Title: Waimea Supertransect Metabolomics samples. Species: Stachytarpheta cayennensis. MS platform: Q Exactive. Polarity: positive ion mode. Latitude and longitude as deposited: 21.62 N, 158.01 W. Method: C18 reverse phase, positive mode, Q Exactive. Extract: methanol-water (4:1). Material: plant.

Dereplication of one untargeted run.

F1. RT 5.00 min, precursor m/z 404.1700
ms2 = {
    93.0703: (440, "C7H9+"),
    121.0650: (782, "C8H9O+"),
    147.0439: (1401, "C9H7O2+"),
    149.0596: (10000, "C9H9O2+"),
    175.0389: (3250, "C10H7O3+"),
    181.0857: (547, "C10H13O3+"),
    193.0495: (3335, "C10H9O4+"),
    207.0650: (8496, "C11H11O4+")
}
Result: Composition C21H26NO7+; not identified further.

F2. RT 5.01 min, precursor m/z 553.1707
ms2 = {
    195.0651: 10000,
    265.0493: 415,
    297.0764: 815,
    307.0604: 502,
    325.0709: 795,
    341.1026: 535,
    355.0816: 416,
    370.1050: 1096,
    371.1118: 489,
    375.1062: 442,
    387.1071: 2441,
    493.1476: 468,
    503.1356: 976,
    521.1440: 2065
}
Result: No confident match or formula.

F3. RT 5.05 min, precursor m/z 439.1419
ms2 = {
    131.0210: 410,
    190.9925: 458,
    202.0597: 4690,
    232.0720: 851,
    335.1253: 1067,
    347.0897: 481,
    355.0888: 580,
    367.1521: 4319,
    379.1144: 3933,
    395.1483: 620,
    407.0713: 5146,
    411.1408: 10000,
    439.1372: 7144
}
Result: No annotation.

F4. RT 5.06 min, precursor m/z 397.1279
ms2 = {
    131.0491: (534, "C9H7O+"),
    159.0440: (4177, "C10H7O2+"),
    189.0545: (3147, "C11H9O3+"),
    191.0701: (10000, "C11H11O3+"),
    365.1017: (1111, "C21H17O6+"),
    397.1277: (572, "C22H21O7+ precursor")
}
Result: Composition C22H21O7+; not identified further.

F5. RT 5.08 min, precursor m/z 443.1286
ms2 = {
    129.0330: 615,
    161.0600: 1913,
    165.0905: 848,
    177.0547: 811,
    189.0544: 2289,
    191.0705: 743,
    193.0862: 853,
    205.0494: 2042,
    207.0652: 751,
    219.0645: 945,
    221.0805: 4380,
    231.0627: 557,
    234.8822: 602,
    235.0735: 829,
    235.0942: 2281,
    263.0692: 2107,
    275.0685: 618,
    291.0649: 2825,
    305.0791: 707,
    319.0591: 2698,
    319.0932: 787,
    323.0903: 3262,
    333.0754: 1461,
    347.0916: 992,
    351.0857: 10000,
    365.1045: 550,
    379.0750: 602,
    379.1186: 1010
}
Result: Not annotated.

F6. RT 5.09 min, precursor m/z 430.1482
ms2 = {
    147.0439: (1837, "C9H7O2+"),
    165.0547: (494, "C9H9O3+"),
    175.0388: (4111, "C10H7O3+"),
    193.0494: (3777, "C10H9O4+"),
    207.0650: (10000, "C11H11O4+"),
    275.0700: 956,
    303.0648: (1124, "C19H11O4+"),
    307.0959: (523, "C19H15O4+"),
    331.0598: (1315, "C20H11O5+"),
    335.0910: (1769, "C20H15O5+"),
    363.0858: (2771, "C21H15O6+"),
    381.0968: (709, "C21H17O7+")
}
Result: Composition C22H24NO8+; not identified further.

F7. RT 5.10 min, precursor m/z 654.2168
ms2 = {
    147.0439: (605, "C9H7O2+"),
    175.0388: (2361, "C10H7O3+"),
    193.0493: (1820, "C10H9O4+"),
    207.0650: (10000, "C11H11O4+")
}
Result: Ion C33H36NO13+, likely [M+NH4]+ of C33H32O13; structure open.

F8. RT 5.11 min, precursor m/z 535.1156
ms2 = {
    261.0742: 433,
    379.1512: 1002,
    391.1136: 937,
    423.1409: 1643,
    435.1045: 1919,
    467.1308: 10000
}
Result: Unknown.

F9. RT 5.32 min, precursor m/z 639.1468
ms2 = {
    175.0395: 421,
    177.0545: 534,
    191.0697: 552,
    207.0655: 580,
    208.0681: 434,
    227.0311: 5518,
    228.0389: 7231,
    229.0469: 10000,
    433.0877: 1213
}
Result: No confident match or formula.

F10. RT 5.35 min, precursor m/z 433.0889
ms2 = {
    91.0547: (509, "C7H7+"),
    107.0857: (1477, "C8H11+"),
    119.0857: (10000, "C9H11+"),
    120.0890: 6055,
    135.0803: (3484, "C9H11O+"),
    136.0835: 2096,
    211.0641: 428,
    213.0792: 551,
    227.0317: (514, "C11H8NaO4+"),
    228.0388: 820,
    229.0498: (517, "C13H9O4+"),
    229.0750: 1240,
    351.1820: 1335,
    369.1942: 670,
    433.0890: (6094, "C22H18NaO8+ precursor")
}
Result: Ion C22H18NaO8+, likely [M+Na]+ of C22H18O8; structure open.

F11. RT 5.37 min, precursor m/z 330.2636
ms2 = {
    79.0548: (5806, "C6H7+"),
    81.0705: (10000, "C6H9+"),
    83.0497: (2407, "C5H7O+"),
    83.0860: (3174, "C6H11+"),
    90.9771: 3765,
    91.0547: (3311, "C7H7+"),
    93.0703: (9888, "C7H9+"),
    95.0496: (2515, "C6H7O+"),
    95.0859: (6104, "C7H11+"),
    97.0653: (2769, "C6H9O+"),
    105.0701: (3757, "C8H9+"),
    107.0858: (5571, "C8H11+"),
    109.1015: (5396, "C8H13+"),
    119.0857: (3672, "C9H11+"),
    121.1013: (4883, "C9H13+"),
    131.0856: (2517, "C10H11+"),
    133.1013: (5693, "C10H13+"),
    135.1168: (4675, "C10H15+"),
    139.1117: (6348, "C9H15O+"),
    147.1167: (3191, "C11H15+"),
    149.1322: (4055, "C11H17+"),
    151.1116: (3281, "C10H15O+"),
    155.1066: (2666, "C9H15O2+"),
    159.1167: (2861, "C12H15+"),
    161.1324: (2627, "C12H17+"),
    195.1380: 4724,
    220.9331: 3013,
    277.2158: (8550, "C18H29O2+")
}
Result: Ion C18H36NO4+, likely [M+NH4]+ of C18H32O4; structure open.

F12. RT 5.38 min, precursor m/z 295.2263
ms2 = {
    79.0548: (4749, "C6H7+"),
    81.0704: (7090, "C6H9+"),
    83.0496: (1976, "C5H7O+"),
    83.0862: (3337, "C6H11+"),
    90.9771: 8086,
    91.0547: (4033, "C7H7+"),
    93.0703: (7632, "C7H9+"),
    95.0496: (2169, "C6H7O+"),
    95.0860: (6055, "C7H11+"),
    97.1017: (3154, "C7H13+"),
    99.0810: (2213, "C6H11O+"),
    105.0702: (4456, "C8H9+"),
    107.0859: (4958, "C8H11+"),
    109.1014: (2534, "C8H13+"),
    111.0808: (3408, "C7H11O+"),
    119.0857: (3252, "C9H11+"),
    121.1013: (3511, "C9H13+"),
    125.0962: (2101, "C8H13O+"),
    133.1013: (4685, "C10H13+"),
    135.1167: (3323, "C10H15+"),
    139.1117: (2474, "C9H15O+"),
    147.1168: (2981, "C11H15+"),
    149.1323: (3032, "C11H17+"),
    151.1118: (3032, "C10H15O+"),
    158.9639: 2944,
    161.1323: (2117, "C12H17+"),
    277.2160: (10000, "C18H29O2+"),
    295.2258: (4343, "C18H31O3+ precursor")
}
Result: Composition C18H31O3+; not identified further.

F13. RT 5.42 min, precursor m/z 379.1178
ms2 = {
    139.0390: (2581, "C7H7O3+"),
    153.0546: (1476, "C8H9O3+"),
    154.1051: 300,
    168.8058: 274,
    168.8208: 235,
    189.0551: (498, "C11H9O3+"),
    203.0851: (407, "C16H11+"),
    219.0790: 370,
    231.0798: (920, "C17H11O+"),
    231.1638: 274,
    231.1947: 253,
    240.0779: (2522, "C15H12O3+•"),
    253.0865: (435, "C16H13O3+"),
    259.0754: (1450, "C18H11O2+"),
    263.0686: 337,
    277.0860: (2289, "C18H13O3+"),
    279.1015: (1013, "C18H15O3+"),
    287.0699: (881, "C19H11O3+"),
    291.0693: 309,
    291.1009: (1096, "C19H15O3+"),
    292.1099: 311,
    305.0830: 355,
    315.0657: (1360, "C20H11O4+"),
    319.0956: 2316,
    347.0910: (3220, "C21H15O5+"),
    364.0926: 368,
    379.1174: (10000, "C22H19O6+ precursor")
}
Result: Composition C22H19O6+; not identified further.

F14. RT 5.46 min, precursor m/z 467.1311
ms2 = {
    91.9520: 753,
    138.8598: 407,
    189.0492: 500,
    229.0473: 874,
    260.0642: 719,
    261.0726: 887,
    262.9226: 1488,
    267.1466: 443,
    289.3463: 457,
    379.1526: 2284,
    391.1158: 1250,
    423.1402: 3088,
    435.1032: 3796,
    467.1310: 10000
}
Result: No annotation.

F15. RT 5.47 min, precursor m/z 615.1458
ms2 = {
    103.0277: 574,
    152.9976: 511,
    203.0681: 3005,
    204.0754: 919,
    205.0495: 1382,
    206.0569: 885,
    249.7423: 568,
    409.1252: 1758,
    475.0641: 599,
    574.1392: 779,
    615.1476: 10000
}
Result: No annotation.

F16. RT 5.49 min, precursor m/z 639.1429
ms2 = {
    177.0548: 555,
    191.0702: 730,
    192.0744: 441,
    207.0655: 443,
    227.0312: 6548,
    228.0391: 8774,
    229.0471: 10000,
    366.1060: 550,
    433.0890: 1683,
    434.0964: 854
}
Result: Not annotated.

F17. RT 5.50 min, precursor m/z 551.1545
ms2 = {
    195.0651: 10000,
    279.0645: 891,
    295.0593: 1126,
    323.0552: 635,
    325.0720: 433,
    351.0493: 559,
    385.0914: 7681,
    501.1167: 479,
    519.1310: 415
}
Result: Unknown.

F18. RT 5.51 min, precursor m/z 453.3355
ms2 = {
    81.0707: (1185, "C6H9+"),
    91.0549: (514, "C7H7+"),
    93.0705: (898, "C7H9+"),
    95.0859: (1544, "C7H11+"),
    105.0701: (1355, "C8H9+"),
    107.0857: (1566, "C8H11+"),
    109.1017: (860, "C8H13+"),
    119.0856: (1375, "C9H11+"),
    121.1014: (589, "C9H13+"),
    131.0860: (766, "C10H11+"),
    133.1012: (1532, "C10H13+"),
    135.1174: (980, "C10H15+"),
    145.1011: (1968, "C11H13+"),
    147.1169: (710, "C11H15+"),
    149.1329: (547, "C11H17+"),
    159.1169: (1969, "C12H15+"),
    161.1323: (1359, "C12H17+"),
    173.1327: (559, "C13H17+"),
    175.1482: (2129, "C13H19+"),
    177.1645: (793, "C13H21+"),
    185.1334: (623, "C14H17+"),
    187.1481: (3677, "C14H19+"),
    189.1637: (634, "C14H21+"),
    193.1585: (1477, "C13H21O+"),
    201.1649: (1226, "C15H21+"),
    205.1584: (10000, "C14H21O+"),
    213.1650: 775,
    215.1813: 557
}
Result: Composition C30H45O3+; not identified further. Class: Prenol lipids.

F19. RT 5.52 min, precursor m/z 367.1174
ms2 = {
    79.0548: (729, "C6H7+"),
    93.0706: (419, "C7H9+"),
    107.0859: (410, "C8H11+"),
    149.0969: (571, "C10H13O+"),
    191.0862: (467, "C15H11+"),
    207.0801: (486, "C15H11O+"),
    219.0798: (873, "C16H11O+"),
    231.0810: (1125, "C17H11O+"),
    247.0745: 2637,
    265.0861: (762, "C17H13O3+"),
    275.0698: (3125, "C18H11O3+"),
    279.1008: 2244,
    289.0858: (1511, "C19H13O3+"),
    291.1013: (790, "C19H15O3+"),
    292.0724: 566,
    293.0809: (1016, "C18H13O4+"),
    303.0654: (1094, "C19H11O4+"),
    307.0958: 4153,
    335.0499: 536,
    335.0909: (10000, "C20H15O5+"),
    339.1204: 759,
    352.0938: 731,
    353.1028: (1262, "C20H17O6+"),
    367.1165: (3740, "C21H19O6+ precursor")
}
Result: Composition C21H19O6+; not identified further.

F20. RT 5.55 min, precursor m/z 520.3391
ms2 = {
    86.0968: (2417, "C5H12N+"),
    104.1073: (7866, "C5H14NO+"),
    125.0001: (791, "C2H6O4P+"),
    184.0732: (10000, "C5H15NO4P+"),
    502.3295: (568, "C26H49NO6P+"),
    520.3388: (868, "C26H51NO7P+ precursor")
}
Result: LPC 18:2, C26H50NO7P, [M+H]+; lysophosphatidylcholine by its class-specific fragments.
